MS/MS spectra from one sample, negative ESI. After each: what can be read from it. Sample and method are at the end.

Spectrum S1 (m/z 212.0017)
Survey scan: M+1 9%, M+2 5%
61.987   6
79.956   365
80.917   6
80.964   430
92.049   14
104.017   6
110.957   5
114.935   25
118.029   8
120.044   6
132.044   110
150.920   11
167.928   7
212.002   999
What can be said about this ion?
Neutral formula C8H7NO4S ([M-H]-); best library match Indoxyl sulfate, SMILES c12ccccc1[nH]cc2OS(=O)(=O)O. Eluted at 80 s. Collision energy 30.
Peak assignments: 212.002 precursor | 132.044 C8H6NO- | 120.044 C7H6NO- | 118.029 C7H4NO- | 92.049 C6H6N- | 80.964 HO3S-

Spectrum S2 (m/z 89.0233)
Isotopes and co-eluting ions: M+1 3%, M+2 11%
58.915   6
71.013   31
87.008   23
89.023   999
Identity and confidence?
Likely formula C3H6O3 ([M-H]-, ion C3H5O3-). Confidence 0.98. Eluted at 80 s. Collision energy 30.
Peak assignments: 89.023 precursor | 71.013 C3H3O2-
Ranked candidates for C3H6O3 [M-H]-: 0.42 Lactic acid, CC(O)C(=O)O | 0.05 Dihydroxyacetone, O=C(CO)CO | 0.53 none of these

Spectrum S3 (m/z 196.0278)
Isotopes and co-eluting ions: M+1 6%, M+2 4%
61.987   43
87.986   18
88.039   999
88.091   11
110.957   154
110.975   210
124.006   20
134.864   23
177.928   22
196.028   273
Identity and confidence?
Ion formula probably C5H10NO5S-. Confidence 0.52. Eluted at 80 s. Collision energy 30.
Peak assignments: 196.028 precursor | 110.975 CH3O4S- | 88.039 C3H6NO2-
Ranked candidates for C5H11NO5S [M-H]-: 0.46 Tauropine, CC(NCCS(=O)(=O)O)C(=O)O | 0.54 none of these

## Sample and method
Organism or sample type: Mus musculus
Mass spectrometer: Thermo Q Exactive HF-X Orbitrap
This injection: material: Liver; genotype: wild type; extract: acetonitrile/methanol/water 4/4/2; treatment: fed (control); method: HILIC negative mode
Dataset: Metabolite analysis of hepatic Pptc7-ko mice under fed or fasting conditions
